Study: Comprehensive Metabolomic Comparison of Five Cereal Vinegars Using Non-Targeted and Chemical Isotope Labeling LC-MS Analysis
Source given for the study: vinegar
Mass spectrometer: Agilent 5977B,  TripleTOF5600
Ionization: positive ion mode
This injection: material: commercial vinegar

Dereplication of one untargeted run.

Scan(spectrum="F1", pepmass=309.1811, charge_state="1+", rt_s=631, data=[(53.041, 0.01), (55.058, 0.07), (72.042, 0.02), (72.083, 0.27), (91.055, 0.17, "C7H7+"), (93.072, 0.06), (95.051, 0.03), (117.066, 0.02), (118.063, 0.03), (119.049, 0.15, "C8H7O+"), (120.068, 0.05), (121.063, 0.05), (123.043, 0.15), (136.074, 1.00), (137.061, 0.03), (147.043, 0.04), (151.073, 0.20, "C4H11N2O4+"), (162.058, 0.05), (180.972, 0.03), (193.086, 0.27, "C11H13O3+"), (210.113, 0.53, "C11H16NO3+ (C5H9NO lost)"), (249.066, 0.12), (291.120, 0.08)])
Interpretation: Ion C16H25N2O4+, likely [M+H]+ of C16H24N2O4; structure open. Likely class: Carboxylic acids and derivatives.
Structure candidates for C16H24N2O4 [M+H]+, most likely first: CCOC(=O)C(Cc1ccc(O)cc1)NC(=O)C(N)C(C)C (in silico) (0.20); not listed (0.80)

Scan(spectrum="F2", pepmass=252.1233, charge_state="1+", rt_s=639, data=[(55.938, 0.04), (65.037, 0.02), (77.035, 0.04), (77.043, 0.19), (91.056, 0.19), (93.067, 0.03), (93.072, 0.04), (103.055, 0.17, "C8H7+"), (105.039, 0.03), (121.065, 1.00, "C8H9O+"), (164.104, 0.11), (210.111, 0.19)])
Interpretation: Ion formula C13H18NO4+; adduct and structure open.

Scan(spectrum="F3", pepmass=328.1647, charge_state="1+", rt_s=640, data=[(68.052, 0.02), (80.049, 0.02), (84.044, 0.02), (96.040, 0.02), (115.056, 0.03), (124.076, 0.03), (127.053, 0.03), (128.047, 0.04), (128.061, 0.05), (129.067, 0.04), (129.077, 0.02), (140.069, 0.03), (142.067, 0.04), (143.082, 0.11, "C6H11N2O2+"), (144.080, 0.46), (152.061, 0.05), (153.068, 0.04), (154.068, 0.12), (155.073, 0.10, "C11H9N+•"), (156.081, 0.07, "C11H10N+"), (166.067, 0.06), (167.073, 0.52, "C12H9N+•"), (168.075, 0.06), (170.097, 0.49, "C12H12N+"), (180.081, 0.11, "C13H10N+"), (181.088, 0.09), (182.097, 0.70, "C13H12N+"), (183.091, 1.00, "C12H11N2+"), (185.104, 0.05), (199.123, 0.32, "C13H15N2+"), (211.088, 0.08, "C13H11N2O+"), (229.089, 0.02), (240.110, 0.04), (299.138, 0.21, "C17H19N2O3+ (CH3N lost)"), (311.140, 0.55, "C18H19N2O3+ (NH3 lost)"), (328.166, 0.59, "precursor")])
Interpretation: Ion C18H22N3O3+, likely [M+H]+ of C18H21N3O3; structure open.
Structure candidates for C18H21N3O3 [M+H]+, most likely first: CC1(C)c2[nH]c3ccccc3c2CC2C(=O)N(CCO)CC(=O)N21 (0.05); NC(CCC(=O)Nc1c2c(cc3ccccc13)CCNC2)C(=O)O (in silico) (0.05); not listed (0.90)

Scan(spectrum="F4", pepmass=259.1810, charge_state="1+", rt_s=644, data=[(55.936, 0.11), (69.074, 0.10), (72.087, 0.04), (77.040, 0.32, "C6H5+"), (103.055, 0.87, "C8H7+"), (129.140, 0.26, "C7H17N2+"), (131.049, 1.00, "C9H7O+"), (140.918, 0.10), (150.090, 0.34), (156.081, 0.03), (167.074, 0.10), (202.127, 0.11)])
Interpretation: Ion C16H23N2O+, likely [M+H]+ of C16H22N2O; structure open. Likely class: Cinnamic acids and derivatives.
Structure candidates for C16H22N2O [M+H]+, most likely first: CC1CN(C(=O)C=Cc2ccccc2)C(C)CN1C (0.35); not listed (0.65)

Scan(spectrum="F5", pepmass=230.1386, charge_state="1+", rt_s=646, data=[(53.044, 0.03), (71.050, 0.51, "C4H7O+"), (81.036, 0.02), (82.066, 0.01), (86.097, 0.30, "C5H12N+"), (99.044, 1.00, "C5H7O2+"), (110.061, 0.02), (132.102, 0.10, "C6H14NO2+ (C5H6O2 lost)"), (136.071, 0.01), (166.129, 0.02), (167.982, 0.01), (185.072, 0.01), (212.133, 0.02)])
Interpretation: Ion C11H20NO4+, likely [M+H]+ of C11H19NO4; structure open. Likely class: Carboxylic acids and derivatives.
Structure candidates for C11H19NO4 [M+H]+, most likely first: 4-methyl-2-(4-oxopentanoylamino)pentanoic acid, CC(=O)CCC(=O)NC(CC(C)C)C(=O)O (0.28); not listed (0.72)

Scan(spectrum="F6", pepmass=394.1765, charge_state="1+", rt_s=649, data=[(85.040, 0.07, "C3H5N2O+"), (107.050, 0.06, "C7H7O+"), (117.059, 0.02), (129.069, 0.02), (130.063, 0.07), (141.072, 0.03), (142.065, 0.02), (143.073, 0.27, "C10H9N+•"), (144.081, 0.09, "C10H10N+"), (155.076, 0.02), (156.082, 0.08, "C11H10N+"), (157.086, 0.02), (158.096, 1.00, "C11H12N+"), (162.053, 0.03), (162.089, 0.02), (166.067, 0.02), (167.075, 0.08), (168.081, 0.22, "C12H10N+"), (170.057, 0.03), (170.063, 0.02), (170.095, 0.15, "C12H12N+"), (182.088, 0.02), (184.075, 0.07, "C12H10NO+"), (185.108, 0.14, "C12H13N2+"), (187.107, 0.02), (187.126, 0.04), (191.080, 0.02), (196.076, 0.10, "C13H10NO+"), (237.086, 0.06, "C11H13N2O4+"), (299.049, 0.02), (307.039, 0.05), (349.160, 0.03), (351.143, 0.02), (377.132, 0.02), (377.154, 0.13), (394.180, 0.11, "precursor")])
Interpretation: Ion C22H24N3O4+, likely [M+H]+ of C22H23N3O4; structure open.
Structure candidates for C22H23N3O4 [M+H]+, most likely first: CC1NC(C(=O)NC(Cc2ccc(O)cc2)C(=O)O)Cc2c1[nH]c1ccccc21 (in silico) (0.15); not listed (0.85)

Scan(spectrum="F7", pepmass=255.1133, charge_state="1+", rt_s=655, data=[(95.049, 0.02), (115.055, 0.04), (128.045, 0.04), (130.122, 0.01), (132.902, 0.02), (133.917, 0.02), (140.053, 0.06), (142.062, 0.02), (154.065, 0.13, "C11H8N+"), (155.071, 0.03), (164.107, 0.02), (166.053, 0.01), (167.066, 0.07), (168.068, 0.16, "C11H8N2+•"), (169.080, 0.01), (179.061, 0.02), (181.080, 0.22), (182.069, 0.02), (182.084, 0.07), (193.066, 0.08, "C14H9O+ (CH6N2O lost)"), (193.079, 0.03), (194.090, 0.05), (205.080, 0.03), (206.081, 0.09), (207.092, 0.03), (209.064, 0.02), (209.108, 1.00, "C14H13N2+ (CH2O2 lost)"), (237.102, 0.49, "C15H13N2O+ (H2O lost)"), (255.111, 0.18, "precursor")])
Interpretation: Ion C15H15N2O2+, likely [M+H]+ of C15H14N2O2; structure open.
Structure candidates for C15H14N2O2 [M+H]+, most likely first: O=C(O)CCCc1nccc2c1[nH]c1ccccc12 (in silico) (0.14); CC(Cc1nccc2c1[nH]c1ccccc12)C(=O)O (in silico) (0.04); not listed (0.82)

Scan(spectrum="F8", pepmass=309.1811, charge_state="1+", rt_s=658, data=[(55.057, 0.02), (65.041, 0.03), (72.082, 0.20), (91.055, 0.41, "C7H7+"), (107.049, 0.03), (109.064, 0.01), (116.070, 0.02), (118.067, 0.02), (119.050, 0.17, "C8H7O+"), (136.076, 1.00, "C8H10NO+"), (144.102, 0.03, "C7H14NO2+"), (146.117, 0.24, "C7H16NO2+"), (147.043, 0.03), (218.109, 0.01), (235.144, 0.07, "C13H19N2O2+ (C3H6O2 lost)")])
Interpretation: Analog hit: Tyrosyl-Valine | CC(C)C(NC(=O)C(N)Cc1ccc(O)cc1)C(=O)O | [M+H]+ | delta +28.0313 | +C2H4. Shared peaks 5, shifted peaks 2. That gives C16H24N2O4 ([M+H]+). The link is tentative.

Scan(spectrum="F9", pepmass=360.2116, charge_state="1+", rt_s=664, data=[(69.070, 0.05, "C5H9+"), (86.099, 0.60), (144.078, 0.19, "C5H10N3O2+"), (155.116, 0.24), (192.099, 0.22), (201.124, 1.00, "C9H17N2O3+"), (229.124, 0.24, "C15H17O2+"), (267.088, 0.19), (342.126, 0.15), (360.211, 0.30, "precursor")])
Interpretation: Ion C16H30N3O6+, likely [M+H]+ of C16H29N3O6; structure open.

Scan(spectrum="F10", pepmass=273.1807, charge_state="1+", rt_s=671, data=[(55.057, 0.05), (69.072, 0.12), (72.082, 0.17, "C4H10N+"), (86.096, 0.60, "C5H12N+"), (118.092, 0.06), (128.107, 1.00, "C7H14NO+"), (154.084, 0.26), (158.082, 0.09, "C7H12NO3+"), (185.109, 0.07), (255.103, 0.03)])
Interpretation: Ion C13H25N2O4+, likely [M+H]+ of C13H24N2O4; structure open. Likely class: Carboxylic acids and derivatives.
Structure candidates for C13H24N2O4 [M+H]+, most likely first: CC(=O)NC(CC(C)C)C(=O)NC(C(=O)O)C(C)C (0.27); 2-(6-acetamidohexanoylamino)pentanoic acid, CCCC(NC(=O)CCCCCNC(C)=O)C(=O)O (0.06); not listed (0.67)

Scan(spectrum="F11", pepmass=276.1388, charge_state="1+", rt_s=677, data=[(51.024, 0.03), (77.041, 0.26), (78.036, 0.03), (91.054, 0.18, "C7H7+"), (93.071, 0.12, "C7H9+"), (100.079, 0.03), (102.047, 0.03), (103.055, 0.22, "C8H7+"), (120.083, 0.01), (121.066, 0.80, "C8H9O+"), (128.062, 0.07), (129.072, 0.02), (155.072, 0.01), (156.082, 1.00, "C11H10N+"), (180.899, 0.02), (194.940, 0.01), (212.065, 0.01), (248.117, 0.02), (276.141, 0.37, "precursor")])
Interpretation: Ion C19H18NO+, likely [M]+ of C19H18NO; structure open. Likely class: Pyridines and derivatives.

Scan(spectrum="F12", pepmass=330.1813, charge_state="1+", rt_s=682, data=[(55.057, 0.02), (72.083, 0.03), (82.067, 0.02), (85.039, 0.03), (99.093, 0.06), (115.055, 0.02), (117.058, 0.02), (127.085, 0.12), (128.061, 0.03), (129.068, 0.02), (130.065, 0.08, "C9H8N+"), (141.072, 0.03), (142.062, 0.05), (143.073, 0.42, "C10H9N+•"), (144.080, 0.09, "C10H10N+"), (154.066, 0.04), (155.071, 0.02), (155.081, 0.02), (156.079, 0.07), (157.086, 0.03), (158.096, 1.00, "C11H12N+"), (159.092, 0.03), (166.066, 0.01), (167.074, 0.10), (168.080, 0.26, "C12H10N+"), (169.075, 0.02), (170.058, 0.05), (170.096, 0.15, "C12H12N+"), (173.093, 0.03), (184.073, 0.07, "C7H10N3O3+"), (185.107, 0.10, "C12H13N2+"), (187.123, 0.04), (196.075, 0.10, "C13H10NO+"), (287.145, 0.04), (313.156, 0.08, "C18H21N2O3+ (NH3 lost)"), (330.184, 0.08, "precursor")])
Interpretation: Ion C18H24N3O3+, likely [M+H]+ of C18H23N3O3; structure open.
Structure candidates for C18H23N3O3 [M+H]+, most likely first: CC1NC(C(=O)NC(C(=O)O)C(C)C)Cc2c1[nH]c1ccccc21 (in silico) (0.13); not listed (0.87)
